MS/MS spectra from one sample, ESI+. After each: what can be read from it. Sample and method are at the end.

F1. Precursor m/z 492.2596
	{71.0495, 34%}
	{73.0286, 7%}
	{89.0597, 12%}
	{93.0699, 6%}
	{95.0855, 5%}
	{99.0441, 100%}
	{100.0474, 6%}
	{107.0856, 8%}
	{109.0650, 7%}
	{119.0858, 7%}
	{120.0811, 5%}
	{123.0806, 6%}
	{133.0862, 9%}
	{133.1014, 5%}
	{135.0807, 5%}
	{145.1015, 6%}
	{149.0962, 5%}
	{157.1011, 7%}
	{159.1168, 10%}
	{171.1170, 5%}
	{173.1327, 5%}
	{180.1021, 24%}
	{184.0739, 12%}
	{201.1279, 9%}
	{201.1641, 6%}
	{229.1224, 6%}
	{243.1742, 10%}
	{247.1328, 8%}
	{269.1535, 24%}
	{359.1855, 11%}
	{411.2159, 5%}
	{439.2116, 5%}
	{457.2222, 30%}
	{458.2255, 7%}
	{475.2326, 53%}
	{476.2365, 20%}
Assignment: Composition C26H38NO8+; not identified further. tR 3.4 min.
Fragment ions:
- 71.0495 = C4H7O+
- 73.0286 = C3H5O2+
- 89.0597 = C4H9O2+
- 93.0699 = C7H9+
- 95.0855 = C7H11+
- 99.0441 = C5H7O2+
- 107.0856 = C8H11+
- 109.0650 = C7H9O+
- 119.0858 = C9H11+
- 123.0806 = C8H11O+
- 133.0862 = C6H13O3+
- 133.1014 = C10H13+
- 135.0807 = C9H11O+
- 145.1015 = C11H13+
- 149.0962 = C10H13O+
- 157.1011 = C12H13+
- 159.1168 = C12H15+
- 171.1170 = C13H15+
- 173.1327 = C13H17+
- 180.1021 = C10H14NO2+
- 184.0739 = C9H12O4+•
- 201.1279 = C14H17O+
- 201.1641 = C15H21+
- 229.1224 = C15H17O2+
- 243.1742 = C17H23O+
- 247.1328 = C15H19O3+
- 269.1535 = C18H21O2+
- 359.1855 = C21H27O5+
- 411.2159 = C25H31O5+ loss of CH7NO3
- 439.2116 = C26H31O6+ loss of 2 H2O + NH3
- 457.2222 = C26H33O7+ loss of H2O + NH3
- 475.2326 = C26H35O8+ loss of NH3

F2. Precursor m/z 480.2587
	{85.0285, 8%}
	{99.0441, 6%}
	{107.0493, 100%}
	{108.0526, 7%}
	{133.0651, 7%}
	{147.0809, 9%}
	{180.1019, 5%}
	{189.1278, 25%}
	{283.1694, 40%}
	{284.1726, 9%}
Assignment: Tentative: 2-[1,7-bis(4-hydroxyphenyl)heptan-3-yloxy]-6-(hydroxymethyl)oxane-3,4,5-triol (C25H34O8, [M+NH4]+), OCC1OC(OC(CCCCc2ccc(O)cc2)CCc2ccc(O)cc2)C(O)C(O)C1O, or a close isomer. tR 3.5 min.
Fragment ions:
- 85.0285 = C4H5O2+
- 107.0493 = C7H7O+
- 133.0651 = C9H9O+
- 147.0809 = C10H11O+
- 189.1278 = C13H17O+
- 283.1694 = C19H23O2+

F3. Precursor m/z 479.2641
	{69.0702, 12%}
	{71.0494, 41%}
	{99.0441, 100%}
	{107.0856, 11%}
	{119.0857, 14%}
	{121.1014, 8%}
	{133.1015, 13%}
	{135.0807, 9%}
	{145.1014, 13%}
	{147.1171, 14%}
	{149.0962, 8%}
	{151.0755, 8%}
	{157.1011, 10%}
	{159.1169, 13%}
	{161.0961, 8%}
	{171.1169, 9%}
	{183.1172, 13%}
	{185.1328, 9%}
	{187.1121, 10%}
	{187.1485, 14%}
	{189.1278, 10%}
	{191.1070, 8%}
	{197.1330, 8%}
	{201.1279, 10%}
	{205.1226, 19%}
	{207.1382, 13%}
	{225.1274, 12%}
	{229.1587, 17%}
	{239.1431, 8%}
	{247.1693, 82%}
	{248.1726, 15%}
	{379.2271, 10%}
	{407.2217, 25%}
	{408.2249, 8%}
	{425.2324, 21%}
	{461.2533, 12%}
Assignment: Composition C26H39O8+; not identified further. tR 3.5 min.
Fragment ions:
- 69.0702 = C5H9+
- 71.0494 = C4H7O+
- 99.0441 = C5H7O2+
- 107.0856 = C8H11+
- 119.0857 = C9H11+
- 121.1014 = C9H13+
- 133.1015 = C10H13+
- 135.0807 = C9H11O+
- 145.1014 = C11H13+
- 147.1171 = C11H15+
- 149.0962 = C10H13O+
- 151.0755 = C9H11O2+
- 157.1011 = C12H13+
- 159.1169 = C12H15+
- 161.0961 = C11H13O+
- 171.1169 = C13H15+
- 183.1172 = C14H15+
- 185.1328 = C14H17+
- 187.1121 = C13H15O+
- 187.1485 = C14H19+
- 189.1278 = C13H17O+
- 191.1070 = C12H15O2+
- 197.1330 = C15H17+
- 201.1279 = C14H17O+
- 205.1226 = C13H17O2+
- 207.1382 = C13H19O2+
- 225.1274 = C16H17O+
- 229.1587 = C16H21O+
- 239.1431 = C17H19O+
- 247.1693 = C16H23O2+
- 379.2271 = C25H31O3+
- 407.2217 = C26H31O4+ loss of H8O4
- 425.2324 = C26H33O5+ loss of 3 H2O
- 461.2533 = C26H37O7+ loss of H2O

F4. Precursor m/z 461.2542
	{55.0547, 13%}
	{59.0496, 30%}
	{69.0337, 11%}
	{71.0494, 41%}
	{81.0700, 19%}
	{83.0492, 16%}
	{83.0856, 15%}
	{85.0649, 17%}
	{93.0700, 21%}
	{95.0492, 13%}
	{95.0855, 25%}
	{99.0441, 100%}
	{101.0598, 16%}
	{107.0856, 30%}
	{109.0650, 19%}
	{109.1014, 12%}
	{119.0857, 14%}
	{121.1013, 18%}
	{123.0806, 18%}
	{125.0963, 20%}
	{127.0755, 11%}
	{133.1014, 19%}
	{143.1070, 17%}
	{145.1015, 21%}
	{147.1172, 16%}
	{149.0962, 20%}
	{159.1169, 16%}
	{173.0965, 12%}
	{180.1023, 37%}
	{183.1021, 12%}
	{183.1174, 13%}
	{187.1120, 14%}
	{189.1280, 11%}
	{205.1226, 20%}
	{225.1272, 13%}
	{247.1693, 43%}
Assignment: Composition C26H37O7+; not identified further. tR 3.6 min.
Fragment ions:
- 55.0547 = C4H7+
- 59.0496 = C3H7O+
- 69.0337 = C4H5O+
- 71.0494 = C4H7O+
- 81.0700 = C6H9+
- 83.0492 = C5H7O+
- 83.0856 = C6H11+
- 85.0649 = C5H9O+
- 93.0700 = C7H9+
- 95.0492 = C6H7O+
- 95.0855 = C7H11+
- 99.0441 = C5H7O2+
- 101.0598 = C5H9O2+
- 107.0856 = C8H11+
- 109.0650 = C7H9O+
- 109.1014 = C8H13+
- 119.0857 = C9H11+
- 121.1013 = C9H13+
- 123.0806 = C8H11O+
- 125.0963 = C8H13O+
- 127.0755 = C7H11O2+
- 133.1014 = C10H13+
- 143.1070 = C8H15O2+
- 145.1015 = C11H13+
- 147.1172 = C11H15+
- 149.0962 = C10H13O+
- 159.1169 = C12H15+
- 173.0965 = C12H13O+
- 183.1021 = C10H15O3+
- 183.1174 = C14H15+
- 187.1120 = C13H15O+
- 189.1280 = C13H17O+
- 205.1226 = C13H17O2+
- 225.1272 = C16H17O+
- 247.1693 = C16H23O2+

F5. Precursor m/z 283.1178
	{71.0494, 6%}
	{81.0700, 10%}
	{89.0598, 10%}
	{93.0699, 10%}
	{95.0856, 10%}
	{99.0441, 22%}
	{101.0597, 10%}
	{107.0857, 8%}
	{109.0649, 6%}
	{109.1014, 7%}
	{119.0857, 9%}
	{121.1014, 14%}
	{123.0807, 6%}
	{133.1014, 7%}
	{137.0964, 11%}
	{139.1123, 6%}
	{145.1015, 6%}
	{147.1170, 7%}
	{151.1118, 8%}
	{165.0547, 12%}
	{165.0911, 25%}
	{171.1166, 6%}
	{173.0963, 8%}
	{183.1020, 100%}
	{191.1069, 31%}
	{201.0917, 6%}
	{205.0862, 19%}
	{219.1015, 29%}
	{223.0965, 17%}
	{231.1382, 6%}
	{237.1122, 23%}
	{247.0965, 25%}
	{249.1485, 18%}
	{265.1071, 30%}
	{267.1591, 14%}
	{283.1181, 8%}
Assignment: Ion C14H19O6+, likely [M+H]+ of C14H18O6; structure open. tR 3.6 min.
Chance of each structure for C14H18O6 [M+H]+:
- CC1CCC2C(=O)C(=O)OC3OC4(C)CCC1C32OO4, p=0.38
- CC1C(=O)OC2OC3(C)CCC4CC(=O)CC1C42OO3, p=0.03
- something else, p=0.59
Fragment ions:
- 71.0494 = C4H7O+
- 81.0700 = C6H9+
- 89.0598 = C4H9O2+
- 93.0699 = C7H9+
- 95.0856 = C7H11+
- 99.0441 = C5H7O2+
- 101.0597 = C5H9O2+
- 107.0857 = C8H11+
- 109.0649 = C7H9O+
- 109.1014 = C8H13+
- 119.0857 = C9H11+
- 121.1014 = C9H13+
- 123.0807 = C8H11O+
- 133.1014 = C10H13+
- 137.0964 = C9H13O+
- 139.1123 = C9H15O+
- 145.1015 = C11H13+
- 147.1170 = C11H15+
- 151.1118 = C10H15O+
- 165.0547 = C9H9O3+
- 165.0911 = C10H13O2+
- 171.1166 = C13H15+
- 173.0963 = C12H13O+
- 183.1020 = C10H15O3+
- 191.1069 = C12H15O2+ loss of C2H4O4
- 201.0917 = C13H13O2+ loss of CH6O4
- 205.0862 = C12H13O3+ loss of C2H6O3
- 219.1015 = C13H15O3+ loss of CH2O2 + H2O
- 223.0965 = C12H15O4+ loss of C2H4O2
- 237.1122 = C13H17O4+ loss of CH2O2
- 247.0965 = C14H15O4+ loss of 2 H2O
- 265.1071 = C14H17O5+ loss of H2O
- 283.1181 = C14H19O6+ (precursor)

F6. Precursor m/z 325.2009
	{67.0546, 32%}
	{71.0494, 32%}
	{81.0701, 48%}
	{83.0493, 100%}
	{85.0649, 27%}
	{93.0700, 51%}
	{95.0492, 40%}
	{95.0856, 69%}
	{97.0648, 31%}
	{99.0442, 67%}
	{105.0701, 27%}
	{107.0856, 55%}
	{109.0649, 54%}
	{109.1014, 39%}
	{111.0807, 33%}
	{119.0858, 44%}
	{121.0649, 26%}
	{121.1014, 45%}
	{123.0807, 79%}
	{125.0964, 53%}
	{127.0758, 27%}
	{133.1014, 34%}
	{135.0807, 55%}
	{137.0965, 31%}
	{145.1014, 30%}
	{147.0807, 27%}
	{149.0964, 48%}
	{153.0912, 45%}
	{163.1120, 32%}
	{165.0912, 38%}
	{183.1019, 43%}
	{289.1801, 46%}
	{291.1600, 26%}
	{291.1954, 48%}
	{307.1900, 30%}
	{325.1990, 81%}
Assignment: Unknown. tR 3.6 min.

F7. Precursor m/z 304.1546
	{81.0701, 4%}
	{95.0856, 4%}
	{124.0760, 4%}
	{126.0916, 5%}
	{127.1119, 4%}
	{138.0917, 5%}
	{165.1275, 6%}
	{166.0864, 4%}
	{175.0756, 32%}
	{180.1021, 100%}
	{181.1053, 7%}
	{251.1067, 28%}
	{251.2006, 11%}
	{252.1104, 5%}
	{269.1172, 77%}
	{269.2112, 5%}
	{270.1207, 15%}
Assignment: Composition C17H22NO4+; not identified further. tR 3.7 min.
Fragment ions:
- 81.0701 = C6H9+
- 95.0856 = C7H11+
- 127.1119 = C8H15O+
- 165.1275 = C11H17O+
- 166.0864 = C9H12NO2+
- 175.0756 = C11H11O2+
- 180.1021 = C10H14NO2+
- 251.1067 = C17H15O2+ loss of 2 H2O + NH3
- 269.1172 = C17H17O3+ loss of H2O + NH3

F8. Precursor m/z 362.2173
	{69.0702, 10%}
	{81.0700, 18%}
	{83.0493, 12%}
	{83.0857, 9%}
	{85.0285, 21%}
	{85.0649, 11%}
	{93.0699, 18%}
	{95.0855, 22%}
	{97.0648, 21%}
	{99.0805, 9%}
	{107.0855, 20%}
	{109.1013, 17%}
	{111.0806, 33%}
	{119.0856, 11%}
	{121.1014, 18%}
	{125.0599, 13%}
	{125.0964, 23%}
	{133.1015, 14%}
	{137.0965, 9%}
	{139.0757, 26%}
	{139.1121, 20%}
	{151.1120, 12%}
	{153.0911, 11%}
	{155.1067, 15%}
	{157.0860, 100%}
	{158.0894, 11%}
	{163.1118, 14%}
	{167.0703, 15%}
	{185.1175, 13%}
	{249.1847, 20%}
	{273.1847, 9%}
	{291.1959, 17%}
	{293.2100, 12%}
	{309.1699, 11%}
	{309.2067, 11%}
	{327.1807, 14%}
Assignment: Ion C17H32NO7+, likely [M+NH4]+ of C17H28O7; structure open. tR 3.7 min.
Chance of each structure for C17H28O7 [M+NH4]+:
- Monic acid A, CC(=CC(=O)O)CC1OCC(CC2OC2C(C)C(C)O)C(O)C1O, p=0.28
- something else, p=0.72
Fragment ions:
- 69.0702 = C5H9+
- 81.0700 = C6H9+
- 83.0493 = C5H7O+
- 83.0857 = C6H11+
- 85.0285 = C4H5O2+
- 85.0649 = C5H9O+
- 93.0699 = C7H9+
- 95.0855 = C7H11+
- 97.0648 = C6H9O+
- 99.0805 = C6H11O+
- 107.0855 = C8H11+
- 109.1013 = C8H13+
- 111.0806 = C7H11O+
- 119.0856 = C9H11+
- 121.1014 = C9H13+
- 125.0599 = C7H9O2+
- 125.0964 = C8H13O+
- 133.1015 = C10H13+
- 137.0965 = C9H13O+
- 139.0757 = C8H11O2+
- 139.1121 = C9H15O+
- 151.1120 = C10H15O+
- 153.0911 = C9H13O2+
- 155.1067 = C9H15O2+
- 157.0860 = C8H13O3+
- 163.1118 = C11H15O+
- 167.0703 = C9H11O3+
- 185.1175 = C10H17O3+
- 249.1847 = C16H25O2+
- 309.1699 = C17H25O5+ loss of 2 H2O + NH3
- 327.1807 = C17H27O6+ loss of H2O + NH3

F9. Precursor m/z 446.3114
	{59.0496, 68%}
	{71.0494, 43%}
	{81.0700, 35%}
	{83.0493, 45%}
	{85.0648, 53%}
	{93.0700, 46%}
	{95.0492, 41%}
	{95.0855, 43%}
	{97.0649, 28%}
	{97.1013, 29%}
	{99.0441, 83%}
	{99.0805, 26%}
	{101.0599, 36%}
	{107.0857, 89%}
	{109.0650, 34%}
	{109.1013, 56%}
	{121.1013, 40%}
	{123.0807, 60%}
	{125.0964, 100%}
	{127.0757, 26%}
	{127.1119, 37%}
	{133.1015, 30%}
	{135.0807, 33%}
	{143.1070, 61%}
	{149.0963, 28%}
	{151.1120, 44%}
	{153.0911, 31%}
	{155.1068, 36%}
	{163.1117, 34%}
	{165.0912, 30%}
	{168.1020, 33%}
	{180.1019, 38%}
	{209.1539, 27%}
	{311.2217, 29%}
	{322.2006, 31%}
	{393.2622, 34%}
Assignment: Composition C23H44NO7+; not identified further. tR 3.8 min.
Fragment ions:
- 59.0496 = C3H7O+
- 71.0494 = C4H7O+
- 81.0700 = C6H9+
- 83.0493 = C5H7O+
- 85.0648 = C5H9O+
- 93.0700 = C7H9+
- 95.0492 = C6H7O+
- 95.0855 = C7H11+
- 97.0649 = C6H9O+
- 97.1013 = C7H13+
- 99.0441 = C5H7O2+
- 99.0805 = C6H11O+
- 101.0599 = C5H9O2+
- 107.0857 = C8H11+
- 109.0650 = C7H9O+
- 109.1013 = C8H13+
- 121.1013 = C9H13+
- 123.0807 = C8H11O+
- 125.0964 = C8H13O+
- 127.0757 = C7H11O2+
- 127.1119 = C8H15O+
- 133.1015 = C10H13+
- 135.0807 = C9H11O+
- 143.1070 = C8H15O2+
- 149.0963 = C10H13O+
- 151.1120 = C10H15O+
- 153.0911 = C9H13O2+
- 155.1068 = C9H15O2+
- 163.1117 = C11H15O+
- 165.0912 = C10H13O2+
- 168.1020 = C9H14NO2+
- 180.1019 = C10H14NO2+
- 209.1539 = C13H21O2+
- 311.2217 = C18H31O4+

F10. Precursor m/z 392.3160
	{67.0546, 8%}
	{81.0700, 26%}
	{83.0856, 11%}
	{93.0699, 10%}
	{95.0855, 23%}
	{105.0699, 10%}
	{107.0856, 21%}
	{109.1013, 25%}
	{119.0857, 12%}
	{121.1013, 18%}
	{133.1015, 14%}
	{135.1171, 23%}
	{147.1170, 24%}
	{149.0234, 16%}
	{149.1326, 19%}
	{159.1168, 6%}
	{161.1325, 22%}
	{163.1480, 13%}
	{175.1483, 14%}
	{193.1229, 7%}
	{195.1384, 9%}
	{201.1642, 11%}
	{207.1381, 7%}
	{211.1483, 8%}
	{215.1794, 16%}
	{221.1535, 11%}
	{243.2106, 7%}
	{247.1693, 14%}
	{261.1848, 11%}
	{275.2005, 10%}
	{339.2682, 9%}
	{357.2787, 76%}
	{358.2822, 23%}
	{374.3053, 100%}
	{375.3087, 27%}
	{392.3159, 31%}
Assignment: Composition C24H42NO3+; not identified further. Class: Steroids and steroid derivatives. tR 3.9 min.
Fragment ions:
- 67.0546 = C5H7+
- 81.0700 = C6H9+
- 83.0856 = C6H11+
- 93.0699 = C7H9+
- 95.0855 = C7H11+
- 105.0699 = C8H9+
- 107.0856 = C8H11+
- 109.1013 = C8H13+
- 119.0857 = C9H11+
- 121.1013 = C9H13+
- 133.1015 = C10H13+
- 135.1171 = C10H15+
- 147.1170 = C11H15+
- 149.0234 = C8H5O3+
- 149.1326 = C11H17+
- 159.1168 = C12H15+
- 161.1325 = C12H17+
- 163.1480 = C12H19+
- 175.1483 = C13H19+
- 193.1229 = C12H17O2+
- 195.1384 = C12H19O2+
- 201.1642 = C15H21+
- 207.1381 = C13H19O2+
- 211.1483 = C16H19+
- 215.1794 = C16H23+
- 221.1535 = C14H21O2+
- 243.2106 = C18H27+
- 247.1693 = C16H23O2+
- 261.1848 = C17H25O2+
- 275.2005 = C18H27O2+
- 339.2682 = C24H35O+ loss of 2 H2O + NH3
- 357.2787 = C24H37O2+ loss of H2O + NH3
- 374.3053 = C24H40NO2+ loss of H2O
- 392.3159 = C24H42NO3+ (precursor)

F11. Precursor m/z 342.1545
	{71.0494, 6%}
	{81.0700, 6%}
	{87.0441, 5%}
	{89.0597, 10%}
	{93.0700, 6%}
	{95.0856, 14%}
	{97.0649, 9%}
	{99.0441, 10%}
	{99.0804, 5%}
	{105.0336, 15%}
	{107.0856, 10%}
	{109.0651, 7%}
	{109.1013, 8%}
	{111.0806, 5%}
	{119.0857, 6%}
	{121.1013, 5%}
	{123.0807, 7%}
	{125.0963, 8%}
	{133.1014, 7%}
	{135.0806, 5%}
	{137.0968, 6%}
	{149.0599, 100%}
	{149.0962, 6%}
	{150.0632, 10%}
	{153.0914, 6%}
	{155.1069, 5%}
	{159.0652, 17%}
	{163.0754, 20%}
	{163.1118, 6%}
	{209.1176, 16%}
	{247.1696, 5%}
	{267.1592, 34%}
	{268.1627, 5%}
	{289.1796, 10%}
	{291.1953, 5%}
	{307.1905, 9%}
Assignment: Ion C16H24NO7+, likely [M+NH4]+ of C16H20O7; structure open. Class: Benzene and substituted derivatives. tR 3.9 min.
Fragment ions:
- 71.0494 = C4H7O+
- 81.0700 = C6H9+
- 87.0441 = C4H7O2+
- 89.0597 = C4H9O2+
- 93.0700 = C7H9+
- 95.0856 = C7H11+
- 97.0649 = C6H9O+
- 99.0441 = C5H7O2+
- 99.0804 = C6H11O+
- 105.0336 = C7H5O+
- 107.0856 = C8H11+
- 109.0651 = C7H9O+
- 109.1013 = C8H13+
- 111.0806 = C7H11O+
- 119.0857 = C9H11+
- 121.1013 = C9H13+
- 123.0807 = C8H11O+
- 125.0963 = C8H13O+
- 133.1014 = C10H13+
- 135.0806 = C9H11O+
- 137.0968 = C9H13O+
- 149.0599 = C9H9O2+
- 149.0962 = C10H13O+
- 153.0914 = C9H13O2+
- 155.1069 = C9H15O2+
- 159.0652 = C7H11O4+
- 163.0754 = C10H11O2+
- 163.1118 = C11H15O+
- 209.1176 = C12H17O3+
- 267.1592 = C15H23O4+ loss of CHNO3

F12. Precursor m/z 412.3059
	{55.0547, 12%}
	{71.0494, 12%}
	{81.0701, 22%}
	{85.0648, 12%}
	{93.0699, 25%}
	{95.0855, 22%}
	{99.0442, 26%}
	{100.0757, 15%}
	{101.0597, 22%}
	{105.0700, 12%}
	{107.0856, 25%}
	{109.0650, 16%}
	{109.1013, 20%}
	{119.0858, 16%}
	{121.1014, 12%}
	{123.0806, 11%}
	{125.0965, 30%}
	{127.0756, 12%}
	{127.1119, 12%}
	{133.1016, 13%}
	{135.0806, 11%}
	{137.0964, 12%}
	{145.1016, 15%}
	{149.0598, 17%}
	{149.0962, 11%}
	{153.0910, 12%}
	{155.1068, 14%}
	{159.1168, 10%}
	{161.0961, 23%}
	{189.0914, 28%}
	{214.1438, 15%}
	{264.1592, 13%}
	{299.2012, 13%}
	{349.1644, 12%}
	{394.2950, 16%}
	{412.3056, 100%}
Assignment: Composition C23H42NO5+; not identified further. tR 4.0 min.
Fragment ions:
- 55.0547 = C4H7+
- 71.0494 = C4H7O+
- 81.0701 = C6H9+
- 85.0648 = C5H9O+
- 93.0699 = C7H9+
- 95.0855 = C7H11+
- 99.0442 = C5H7O2+
- 100.0757 = C5H10NO+
- 101.0597 = C5H9O2+
- 105.0700 = C8H9+
- 107.0856 = C8H11+
- 109.0650 = C7H9O+
- 109.1013 = C8H13+
- 119.0858 = C9H11+
- 121.1014 = C9H13+
- 123.0806 = C8H11O+
- 125.0965 = C8H13O+
- 127.0756 = C7H11O2+
- 127.1119 = C8H15O+
- 133.1016 = C10H13+
- 135.0806 = C9H11O+
- 137.0964 = C9H13O+
- 145.1016 = C11H13+
- 149.0598 = C9H9O2+
- 149.0962 = C10H13O+
- 153.0910 = C9H13O2+
- 155.1068 = C9H15O2+
- 159.1168 = C12H15+
- 161.0961 = C11H13O+
- 189.0914 = C12H13O2+
- 214.1438 = C11H20NO3+
- 299.2012 = C20H27O2+
- 394.2950 = C23H40NO4+ loss of H2O
- 412.3056 = C23H42NO5+ (precursor)

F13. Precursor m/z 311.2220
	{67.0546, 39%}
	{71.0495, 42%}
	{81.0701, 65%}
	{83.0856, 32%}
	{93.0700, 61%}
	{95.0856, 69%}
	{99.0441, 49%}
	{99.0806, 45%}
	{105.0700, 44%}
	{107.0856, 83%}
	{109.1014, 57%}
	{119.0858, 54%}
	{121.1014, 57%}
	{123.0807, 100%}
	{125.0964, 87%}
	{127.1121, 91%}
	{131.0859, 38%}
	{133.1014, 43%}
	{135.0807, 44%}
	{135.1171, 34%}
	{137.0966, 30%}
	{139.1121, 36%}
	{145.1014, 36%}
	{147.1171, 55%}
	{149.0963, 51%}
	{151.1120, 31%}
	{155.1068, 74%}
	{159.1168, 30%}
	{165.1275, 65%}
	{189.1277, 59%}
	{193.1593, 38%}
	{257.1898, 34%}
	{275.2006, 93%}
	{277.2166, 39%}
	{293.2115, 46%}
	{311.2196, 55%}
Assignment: Unknown. tR 4.0 min.

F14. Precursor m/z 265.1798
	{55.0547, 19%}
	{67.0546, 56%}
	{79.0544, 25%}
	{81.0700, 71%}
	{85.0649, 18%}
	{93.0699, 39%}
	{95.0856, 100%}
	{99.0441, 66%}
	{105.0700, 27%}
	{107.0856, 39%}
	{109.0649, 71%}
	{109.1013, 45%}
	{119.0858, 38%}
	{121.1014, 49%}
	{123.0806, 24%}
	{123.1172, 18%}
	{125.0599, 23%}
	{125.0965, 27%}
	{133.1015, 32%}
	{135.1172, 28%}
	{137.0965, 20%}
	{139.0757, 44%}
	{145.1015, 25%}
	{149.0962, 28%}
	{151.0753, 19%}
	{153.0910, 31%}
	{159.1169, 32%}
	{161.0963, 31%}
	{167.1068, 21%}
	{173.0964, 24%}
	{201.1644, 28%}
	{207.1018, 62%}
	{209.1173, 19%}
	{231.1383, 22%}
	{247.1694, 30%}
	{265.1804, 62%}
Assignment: Level 4: C16H25O3+. tR 4.0 min.
Fragment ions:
- 55.0547 = C4H7+
- 67.0546 = C5H7+
- 79.0544 = C6H7+
- 81.0700 = C6H9+
- 85.0649 = C5H9O+
- 93.0699 = C7H9+
- 95.0856 = C7H11+
- 99.0441 = C5H7O2+
- 105.0700 = C8H9+
- 107.0856 = C8H11+
- 109.0649 = C7H9O+
- 109.1013 = C8H13+
- 119.0858 = C9H11+
- 121.1014 = C9H13+
- 123.0806 = C8H11O+
- 123.1172 = C9H15+
- 125.0599 = C7H9O2+
- 125.0965 = C8H13O+
- 133.1015 = C10H13+
- 135.1172 = C10H15+
- 137.0965 = C9H13O+
- 139.0757 = C8H11O2+
- 145.1015 = C11H13+
- 149.0962 = C10H13O+
- 151.0753 = C9H11O2+
- 153.0910 = C9H13O2+
- 159.1169 = C12H15+
- 161.0963 = C11H13O+
- 167.1068 = C10H15O2+ loss of C6H10O
- 201.1644 = C15H21+ loss of CH2O2 + H2O
- 207.1018 = C12H15O3+ loss of C4H10
- 209.1173 = C12H17O3+ loss of C4H8
- 231.1383 = C15H19O2+ loss of CH6O
- 247.1694 = C16H23O2+ loss of H2O
- 265.1804 = C16H25O3+ (precursor)

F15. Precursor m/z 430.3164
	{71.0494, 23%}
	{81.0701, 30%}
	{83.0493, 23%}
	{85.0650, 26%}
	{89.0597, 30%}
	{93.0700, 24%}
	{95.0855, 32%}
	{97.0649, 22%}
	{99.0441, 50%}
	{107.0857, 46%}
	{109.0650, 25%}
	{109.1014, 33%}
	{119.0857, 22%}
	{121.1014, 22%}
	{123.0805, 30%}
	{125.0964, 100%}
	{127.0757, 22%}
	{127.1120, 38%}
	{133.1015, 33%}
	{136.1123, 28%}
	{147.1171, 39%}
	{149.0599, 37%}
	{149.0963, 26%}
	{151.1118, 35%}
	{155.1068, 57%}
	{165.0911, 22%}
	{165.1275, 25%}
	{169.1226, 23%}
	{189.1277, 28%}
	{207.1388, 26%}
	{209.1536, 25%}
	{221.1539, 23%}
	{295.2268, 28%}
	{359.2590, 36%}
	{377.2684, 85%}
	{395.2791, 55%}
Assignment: Composition C23H44NO6+; not identified further. tR 4.1 min.
Fragment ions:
- 71.0494 = C4H7O+
- 81.0701 = C6H9+
- 83.0493 = C5H7O+
- 85.0650 = C5H9O+
- 93.0700 = C7H9+
- 95.0855 = C7H11+
- 97.0649 = C6H9O+
- 99.0441 = C5H7O2+
- 107.0857 = C8H11+
- 109.0650 = C7H9O+
- 109.1014 = C8H13+
- 119.0857 = C9H11+
- 121.1014 = C9H13+
- 123.0805 = C8H11O+
- 125.0964 = C8H13O+
- 127.0757 = C7H11O2+
- 127.1120 = C8H15O+
- 133.1015 = C10H13+
- 147.1171 = C11H15+
- 149.0599 = C9H9O2+
- 149.0963 = C10H13O+
- 151.1118 = C10H15O+
- 155.1068 = C9H15O2+
- 165.0911 = C10H13O2+
- 165.1275 = C11H17O+
- 169.1226 = C10H17O2+
- 189.1277 = C13H17O+
- 207.1388 = C13H19O2+
- 209.1536 = C13H21O2+
- 221.1539 = C14H21O2+
- 295.2268 = C18H31O3+
- 359.2590 = C23H35O3+ loss of H9NO3
- 377.2684 = C23H37O4+ loss of 2 H2O + NH3
- 395.2791 = C23H39O5+ loss of H2O + NH3

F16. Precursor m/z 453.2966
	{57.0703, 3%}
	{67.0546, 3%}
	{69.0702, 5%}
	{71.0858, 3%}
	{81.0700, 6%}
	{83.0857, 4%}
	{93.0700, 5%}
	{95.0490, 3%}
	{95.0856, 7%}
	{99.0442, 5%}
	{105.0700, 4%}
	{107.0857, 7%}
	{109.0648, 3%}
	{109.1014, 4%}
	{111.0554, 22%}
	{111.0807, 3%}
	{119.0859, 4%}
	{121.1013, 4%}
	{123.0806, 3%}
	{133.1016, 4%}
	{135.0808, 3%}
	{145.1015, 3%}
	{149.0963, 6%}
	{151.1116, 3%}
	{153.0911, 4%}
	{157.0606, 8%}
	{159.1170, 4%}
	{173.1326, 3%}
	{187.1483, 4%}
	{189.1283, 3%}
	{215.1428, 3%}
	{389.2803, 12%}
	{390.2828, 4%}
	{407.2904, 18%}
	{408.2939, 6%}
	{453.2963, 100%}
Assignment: Tentative composition C24H41N2O6+. This ion alone may not settle the call. tR 4.2 min.
Fragment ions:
- 57.0703 = C4H9+
- 67.0546 = C5H7+
- 69.0702 = C5H9+
- 71.0858 = C5H11+
- 81.0700 = C6H9+
- 83.0857 = C6H11+
- 93.0700 = C7H9+
- 95.0490 = C6H7O+
- 95.0856 = C7H11+
- 99.0442 = C5H7O2+
- 105.0700 = C8H9+
- 107.0857 = C8H11+
- 109.0648 = C7H9O+
- 109.1014 = C8H13+
- 111.0554 = C5H7N2O+
- 111.0807 = C7H11O+
- 119.0859 = C9H11+
- 121.1013 = C9H13+
- 123.0806 = C8H11O+
- 133.1016 = C10H13+
- 135.0808 = C9H11O+
- 145.1015 = C11H13+
- 149.0963 = C10H13O+
- 151.1116 = C10H15O+
- 153.0911 = C9H13O2+
- 157.0606 = C6H9N2O3+
- 159.1170 = C12H15+
- 173.1326 = C13H17+
- 187.1483 = C14H19+
- 189.1283 = C13H17O+
- 215.1428 = C15H19O+
- 389.2803 = C23H37N2O3+ loss of CH2O2 + H2O
- 407.2904 = C23H39N2O4+ loss of CH2O2
- 453.2963 = C24H41N2O6+ (precursor)

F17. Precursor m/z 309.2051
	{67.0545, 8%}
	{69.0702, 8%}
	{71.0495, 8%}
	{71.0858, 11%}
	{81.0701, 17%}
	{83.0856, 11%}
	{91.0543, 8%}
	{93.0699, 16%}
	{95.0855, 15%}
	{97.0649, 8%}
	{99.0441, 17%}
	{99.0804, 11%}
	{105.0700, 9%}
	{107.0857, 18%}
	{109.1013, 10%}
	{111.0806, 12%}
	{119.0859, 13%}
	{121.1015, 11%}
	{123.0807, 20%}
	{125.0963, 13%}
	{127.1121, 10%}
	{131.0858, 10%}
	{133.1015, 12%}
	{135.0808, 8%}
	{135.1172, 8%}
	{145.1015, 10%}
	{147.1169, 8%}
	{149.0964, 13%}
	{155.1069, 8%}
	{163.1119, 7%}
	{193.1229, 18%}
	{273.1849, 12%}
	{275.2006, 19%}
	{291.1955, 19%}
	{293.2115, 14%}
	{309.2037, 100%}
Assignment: No annotation. tR 4.2 min.

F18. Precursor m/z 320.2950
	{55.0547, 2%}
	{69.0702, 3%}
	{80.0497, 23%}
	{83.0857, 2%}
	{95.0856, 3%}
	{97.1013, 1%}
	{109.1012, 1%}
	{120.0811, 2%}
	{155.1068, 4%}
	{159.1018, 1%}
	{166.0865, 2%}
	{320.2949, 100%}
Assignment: Composition C21H38NO+; not identified further. tR 4.3 min.
Fragment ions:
- 55.0547 = C4H7+
- 69.0702 = C5H9+
- 80.0497 = C5H6N+
- 83.0857 = C6H11+
- 95.0856 = C7H11+
- 97.1013 = C7H13+
- 109.1012 = C8H13+
- 120.0811 = C8H10N+
- 320.2949 = C21H38NO+ (precursor)

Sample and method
Species: Homo sapiens
Instrument: Q Exactive
Study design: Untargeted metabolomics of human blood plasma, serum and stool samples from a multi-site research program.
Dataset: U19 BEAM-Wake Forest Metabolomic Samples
